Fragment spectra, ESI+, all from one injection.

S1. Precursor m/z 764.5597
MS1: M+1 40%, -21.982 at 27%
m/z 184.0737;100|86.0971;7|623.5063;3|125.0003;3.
[M+H]+ of PC O-36:6, C44H78NO7P (rule-based lipid annotation). Only the total of carbons and double bonds is known. RT = 9.7 min.
Peaks:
- m/z 86.0971 C5H12N+
- m/z 184.0737 C5H15NO4P+

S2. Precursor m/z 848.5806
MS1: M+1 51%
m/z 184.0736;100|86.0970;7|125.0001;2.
C48H83NO9P+; most likely C48H82NO9P as [M+H]+. No structure assigned. Likely class: Glycerophospholipids. Confidence 0.94. RT = 6.1 min.
Peaks:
- m/z 86.0970 C5H12N+
- m/z 184.0736 C5H15NO4P+

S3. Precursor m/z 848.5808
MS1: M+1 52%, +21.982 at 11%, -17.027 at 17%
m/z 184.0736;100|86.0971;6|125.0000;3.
C48H83NO9P+; most likely C48H82NO9P as [M+H]+. No structure assigned. Likely class: Glycerophospholipids. Confidence 0.94. RT = 5.4 min.
Peaks:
- m/z 86.0971 C5H12N+
- m/z 184.0736 C5H15NO4P+

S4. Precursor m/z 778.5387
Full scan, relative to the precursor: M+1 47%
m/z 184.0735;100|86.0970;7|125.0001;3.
phosphatidylcholine; PC 36:6; C44H76NO8P; [M+H]+. RT = 8.7 min.
Peaks:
- m/z 86.0970 C5H12N+
- m/z 184.0735 C5H15NO4P+

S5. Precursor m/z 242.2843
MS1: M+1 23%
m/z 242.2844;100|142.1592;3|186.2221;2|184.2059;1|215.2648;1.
[M]+ of C16H36N: Tetrabutylammonium, CCCC[N+](CCCC)(CCCC)CCCC. Likely class: Organonitrogen compounds. Confidence 0.92. RT = 1.9 min.
Ranked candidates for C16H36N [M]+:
- Tetrabutylammonium, CCCC[N+](CCCC)(CCCC)CCCC 0.92
- not listed 0.08
Peaks:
- m/z 142.1592 C9H20N+
- m/z 184.2059 C12H26N+ (loss of C4H10)
- m/z 186.2221 C12H28N+ (loss of C4H8)
- m/z 242.2844 C16H36N+ (precursor)

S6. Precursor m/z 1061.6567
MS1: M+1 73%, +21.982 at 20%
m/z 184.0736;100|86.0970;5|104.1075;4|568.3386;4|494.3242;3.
No confident match or formula. RT = 2.2 min

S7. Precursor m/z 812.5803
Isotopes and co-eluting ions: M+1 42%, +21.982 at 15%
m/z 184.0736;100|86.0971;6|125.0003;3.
Tentative composition C45H83NO9P+. RT = 6.7 min.
Peaks:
- m/z 86.0971 C5H12N+
- m/z 184.0736 C5H15NO4P+

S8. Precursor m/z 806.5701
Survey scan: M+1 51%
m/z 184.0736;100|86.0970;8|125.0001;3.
[M+H]+ of PC 38:6, C46H80NO8P (rule-based lipid annotation). RT = 9.7 min.
Peaks:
- m/z 86.0970 C5H12N+
- m/z 184.0736 C5H15NO4P+

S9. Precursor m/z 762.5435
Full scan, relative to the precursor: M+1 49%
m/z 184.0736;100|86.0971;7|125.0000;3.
Level 3: PC O-36:7 | C44H76NO7P | [M+H]+. RT = 8.6 min.
Peaks:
- m/z 86.0971 C5H12N+
- m/z 184.0736 C5H15NO4P+

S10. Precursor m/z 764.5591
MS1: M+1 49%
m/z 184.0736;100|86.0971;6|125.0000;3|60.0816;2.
[M+H]+ of PC O-36:6, C44H78NO7P (rule-based lipid annotation). RT = 9.2 min.
Peaks:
- m/z 86.0971 C5H12N+
- m/z 184.0736 C5H15NO4P+

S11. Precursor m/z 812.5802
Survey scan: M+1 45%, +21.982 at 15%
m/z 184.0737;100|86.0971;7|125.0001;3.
Tentative composition C45H83NO9P+. RT = 7.2 min.
Peaks:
- m/z 86.0971 C5H12N+
- m/z 184.0737 C5H15NO4P+

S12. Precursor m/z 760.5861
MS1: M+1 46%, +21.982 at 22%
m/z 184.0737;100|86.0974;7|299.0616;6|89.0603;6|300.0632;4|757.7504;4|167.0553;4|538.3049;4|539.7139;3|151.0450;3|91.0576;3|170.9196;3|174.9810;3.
Fragments are those of a phosphatidylcholine. Mass fits PC 34:1, C42H82NO8P, as [M+H]+. RT = 0.8 min.
Peaks:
- m/z 86.0974 C5H12N+
- m/z 184.0737 C5H15NO4P+

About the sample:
Organism: Danio rerio
Acquired on: Thermo Q Exactive HF-X Orbitrap
This injection: material: muscle; genotype: wild type; method: reversed phase C18, positive/negative switching, lipidomics; time: 4 weeks; chromatography: Reversed phase; ACQUITY UPLC BEH C18 (100 x 2.1mm,1.7um)
Dataset: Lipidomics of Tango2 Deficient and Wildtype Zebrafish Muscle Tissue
